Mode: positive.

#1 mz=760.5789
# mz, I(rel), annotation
89.0601, 1, C4H9O2+
133.0853, 2, C6H13O3+
177.1111, 1, C8H17O4+
184.0746, 1, 
221.1371, 1, 
230.2474, 15, C14H32NO+
503.3076, 1, 
547.3317, 12, C24H51O13+
743.5510, 2, C38H79O13+
760.5768, 100, C38H82NO13+ precursor
Result: Ion formula C38H82NO13+; adduct and structure open. Confidence 0.96. Elutes at 2.2 min.

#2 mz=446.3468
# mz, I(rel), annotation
69.0350, 5, 
121.1010, 4, C9H13+
129.0548, 8, C6H9O3+
147.0673, 7, 
247.2366, 4, 
265.2517, 9, C18H33O+
411.3104, 72, C24H43O5+
429.3194, 100, C24H45O6+
446.3441, 35, C24H48NO6+ precursor
Result: C24H48NO6+; most likely C24H44O6 as [M+NH4]+. No structure assigned. Confidence 0.99. Elutes at 2.6 min.
Candidates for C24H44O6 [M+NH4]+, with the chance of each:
- Sorbitan monooleate, CCCCCCCCC=CCCCCCCCC(=O)OCC(O)C1OCC(O)C1O: 0.41
- CCCCCCCCC=CCCCCCCCC(=O)OC(CO)C1OCC(O)C1O: 0.12
- none of these: 0.47

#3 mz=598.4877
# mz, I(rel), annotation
59.0621, 5, 
89.0593, 1, 
133.0856, 3, 
177.1115, 2, 
299.2916, 2, 
303.2889, 2, C18H39O3+
311.2902, 1, 
320.3144, 1, 
343.3243, 1, 
371.2267, 3, C16H35O9+
493.3972, 1, 
538.2942, 1, 
539.2571, 1, 
581.4617, 23, C31H65O9+
596.6057, 1, 
598.4860, 100, C31H68NO9+ precursor
Result: C31H68NO9+; most likely C31H64O9 as [M+NH4]+. No structure assigned. Class: Organooxygen compounds. Confidence 0.98. Elutes at 2.9 min.
Candidates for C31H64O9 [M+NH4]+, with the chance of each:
- CCCCCCCCCCCCCCCOCCOCCOCCOCCOCCOCCOCCOCCO: 0.49
- CC(C)CCCC(C)CCCC(C)CCOCCOCCOCCOCCOCCOCCOCCOCCO: 0.05
- none of these: 0.46

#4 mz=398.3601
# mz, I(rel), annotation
88.1117, 2, 
119.0859, 3, C9H11+
134.0690, 2, 
309.2779, 52, C20H37O2+
338.3199, 2, 
338.9719, 3, 
363.3240, 4, C24H43O2+
363.3413, 3, 
381.3343, 10, C24H45O3+
398.3609, 100, C24H48NO3+ precursor
Result: Ion formula C24H48NO3+; adduct and structure open. Class: Fatty Acyls. Confidence 0.99. Elutes at 2.9 min.
Candidates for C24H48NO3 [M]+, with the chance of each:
- CCCCCCCCC=CCCCCCCCC(=O)OCC[N+](C)(C)CCO: 0.11
- none of these: 0.89

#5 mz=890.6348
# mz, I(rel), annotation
264.2687, 3, 
423.3852, 4, 
630.6227, 22, 
648.6292, 50, C42H82NO3+
687.6267, 13, 
705.5756, 100, 
705.6600, 4, 
792.6403, 4, 
792.6784, 12, 
810.6755, 42, C48H92NO8+
832.5905, 10, C45H86NO10S+
Result: C48H92NO11S+; most likely C48H91NO11S as [M+H]+. No structure assigned. Confidence 0.95. Elutes at 6.6 min.

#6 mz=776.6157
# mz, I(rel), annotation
184.0720, 12, C5H15NO4P+
313.2731, 22, C19H37O3+
341.3051, 21, C21H41O3+
385.2738, 5, C25H37O3+
392.2928, 3, 
579.5350, 49, C37H71O4+
597.5437, 16, C37H73O5+
635.5365, 2, 
759.6506, 6, 
776.6168, 100, C43H87NO8P+ precursor
Result: Ion formula C43H87NO8P+; adduct and structure open. Confidence 0.92. Elutes at 7.6 min.

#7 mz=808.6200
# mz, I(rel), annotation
307.3003, 1, C21H39O+
392.2917, 13, 
417.3359, 30, C27H45O3+
419.3512, 2, C27H47O3+
540.3450, 2, C29H51NO6P+
667.6019, 10, C45H79O3+
790.6209, 2, 
808.6272, 100, C47H87NO7P+ precursor
Result: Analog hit: PE O-40:5 | [M+H]+ | delta +28.0313 | +C2H4. (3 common, 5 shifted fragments) Formula C47H86NO7P, [M+H]+. Treat the relationship as a lead only. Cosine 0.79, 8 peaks. Elutes at 8.1 min.

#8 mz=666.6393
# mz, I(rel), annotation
264.2687, 2, C18H34N+
311.2940, 20, C20H39O2+
342.3080, 1, 
364.2937, 1, 
618.6210, 1, 
630.6190, 3, C42H80NO2+
631.5591, 2, 
648.6258, 11, C42H82NO3+
649.5668, 1, 
664.5123, 1, 
666.6378, 100, C42H84NO4+ precursor
Result: C42H84NO4+; most likely C42H83NO4 as [M+H]+. No structure assigned. Confidence 0.93. Elutes at 8.3 min.

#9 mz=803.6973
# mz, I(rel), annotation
184.0733, 20, C5H15NO4P+
185.0753, 1, 
661.6243, 1, C40H86O4P+
662.6147, 13, 
803.6938, 100, C46H96N2O6P+ precursor
Result: [M+H]+ of SM 41:0;O2, C46H95N2O6P (rule-based lipid annotation). Elutes at 8.4 min.

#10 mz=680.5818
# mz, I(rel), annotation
263.2342, 2, 
381.3000, 2, C23H41O4+
383.3139, 29, C23H43O4+
407.3150, 44, C25H43O4+
409.3299, 2, C25H45O4+
495.2644, 3, 
551.3254, 4, 
575.5014, 44, C37H67O4+
607.3907, 5, 
663.4517, 16, 
680.5828, 100, C41H78NO6+ precursor
Result: Best ion formula, uncertain: C41H78NO6+. Elutes at 8.6 min.

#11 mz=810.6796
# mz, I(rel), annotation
184.0731, 17, C9H12O4+•
264.2682, 24, C18H34N+
612.6017, 10, 
612.6266, 3, 
627.5355, 22, 
630.6165, 55, C42H80NO2+
648.6205, 5, 
648.6400, 4, 
751.5237, 24, 
751.5733, 4, 
792.6695, 100, C48H90NO7+
793.6636, 3, 
810.6770, 97, C48H92NO8+ precursor
Result: C48H92NO8+; most likely C48H91NO8 as [M+H]+. No structure assigned. Confidence 0.94. Elutes at 8.9 min.

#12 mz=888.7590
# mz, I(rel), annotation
339.2886, 14, C21H39O3+
340.2924, 14, 
425.3955, 12, C27H53O3+
426.4004, 18, 
427.4069, 11, 
571.4709, 7, C37H63O4+
573.4886, 10, C37H65O4+
575.4985, 9, 
599.5031, 15, C39H67O4+
601.5193, 9, C39H69O4+
689.6456, 13, C45H85O4+
690.6456, 19, 
691.6447, 66, 
709.6629, 20, C52H85+
830.6772, 11, 
853.7233, 100, C55H97O6+
871.7281, 9, 
881.6740, 7, 
Result: Ion formula C55H102NO7+; adduct and structure open. Confidence 0.90. Elutes at 9.0 min.

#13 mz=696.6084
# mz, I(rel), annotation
395.3128, 3, C24H43O4+
397.3310, 27, C24H45O4+
409.3211, 2, 
409.3390, 2, 
423.3471, 35, C26H47O4+
575.6804, 3, 
577.5215, 48, 
591.5333, 8, C38H71O4+
661.6174, 3, 
678.6757, 7, 
696.6156, 100, C42H82NO6+ precursor
Result: Ion formula C42H82NO6+; adduct and structure open. Class: Glycerolipids. Confidence 0.98. Elutes at 9.1 min.

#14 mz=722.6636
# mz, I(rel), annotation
339.2922, 24, C24H37N+•
423.3825, 30, C27H51O3+
425.3977, 5, C27H53O3+
687.6232, 100, C45H83O4+
705.6400, 8, C45H85O5+
722.6666, 69, C45H88NO5+ precursor
Result: Ion formula C45H88NO5+; adduct and structure open. Class: Glycerolipids. Confidence 1.00. Elutes at 9.4 min.

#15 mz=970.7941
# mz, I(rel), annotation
269.2261, 1, C20H29+
311.2366, 1, C22H31O+
339.2879, 2, C21H39O3+
623.5069, 2, C44H65NO+•
625.5167, 15, C41H69O4+
649.5153, 11, C43H69O4+
671.5062, 3, C45H67O4+
697.5159, 1, C47H69O4+
845.5378, 1, 
902.7178, 1, 
905.6266, 1, 
953.7573, 4, C63H101O6+
967.6923, 1, 
970.7853, 100, C63H104NO6+ precursor
Result: Best ion formula, uncertain: C63H104NO6+. Elutes at 10.1 min.

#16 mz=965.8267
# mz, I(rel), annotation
59.0621, 4, 
879.7543, 1, 
880.7394, 30, C56H98NO6+
905.6796, 2, 
905.7515, 1, 
907.7114, 1, 
907.7769, 2, C59H103O6+
965.8258, 100, C61H109N2O6+ precursor
Result: Ion formula C61H109N2O6+; adduct and structure open. This ion alone may not settle the call. Confidence 0.94. Elutes at 10.4 min.

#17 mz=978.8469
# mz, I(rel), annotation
119.0275, 1, 
339.2872, 1, C21H39O3+
341.2898, 1, 
603.5361, 7, C39H71O4+
605.5559, 1, 
629.5509, 3, C41H73O4+
631.5681, 4, 
651.5294, 4, 
653.5535, 2, C43H73O4+
677.5466, 2, C45H73O4+
679.5620, 10, C45H75O4+
681.5689, 1, 
681.5917, 1, 
961.8212, 11, C63H109O6+
978.8466, 100, C63H112NO6+ precursor
Result: Ion formula C63H112NO6+; adduct and structure open. Confidence 0.98. Elutes at 10.6 min.

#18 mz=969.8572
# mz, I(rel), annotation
59.0621, 3, 
884.7801, 16, C60H102NO3+
887.8210, 1, 
909.7861, 9, C59H105O6+
911.7888, 5, C58H105NO6+•
952.8389, 1, 
966.6633, 1, 
969.8606, 100, C61H113N2O6+ precursor
Result: Ion formula C61H113N2O6+; adduct and structure open. This ion alone may not settle the call. Confidence 0.95. Elutes at 10.8 min.

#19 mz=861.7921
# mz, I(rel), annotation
184.0759, 2, 
247.2487, 1, 
341.3091, 2, 
562.4828, 2, 
562.5099, 1, 
563.5469, 9, 
564.5470, 7, 
577.5199, 35, C37H69O4+
579.5375, 35, C37H71O4+
588.5462, 3, 
590.5427, 1, 
603.5387, 2, 
605.5505, 38, C39H73O4+
676.6253, 5, 
676.6530, 2, 
760.5959, 3, 
844.7717, 2, 
861.7894, 100, C55H105O6+ precursor
Result: C55H105O6+; most likely C55H104O6 as [M+H]+. No structure assigned. Confidence 0.95. Elutes at 10.8 min.

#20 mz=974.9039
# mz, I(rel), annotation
575.5012, 4, C37H67O4+
577.5200, 1, 
589.4984, 1, 
603.5353, 11, C39H71O4+
673.6182, 3, 
675.6277, 20, C44H83O4+
677.6413, 5, C44H85O4+
689.6421, 1, C45H85O4+
690.6447, 1, 
701.6454, 5, C46H85O4+
703.6482, 2, C45H85NO4+•
873.6986, 1, 
892.6741, 1, 
905.7541, 1, 
957.8831, 1, C62H117O6+
974.9088, 100, C62H120NO6+ precursor
Result: Best ion formula, uncertain: C62H120NO6+. Elutes at 11.5 min.

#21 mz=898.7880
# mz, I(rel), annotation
184.0739, 1, 
599.5029, 12, C39H67O4+
600.5061, 1, 
601.5165, 17, C39H69O4+
603.5338, 2, C39H71O4+
625.5224, 1, 
713.6367, 2, 
881.7496, 7, 
898.7751, 100, C57H104NO6+ precursor
Result: Ion formula C57H104NO6+; adduct and structure open. Class: Glycerolipids. Confidence 0.99. Elutes at 12.4 min.

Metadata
Species: Mus musculus
Sample: material: sciatic nerve; treatment: high-fat diet plus streptozotocin; strain: C57BL/6; time: 16 weeks of age
Data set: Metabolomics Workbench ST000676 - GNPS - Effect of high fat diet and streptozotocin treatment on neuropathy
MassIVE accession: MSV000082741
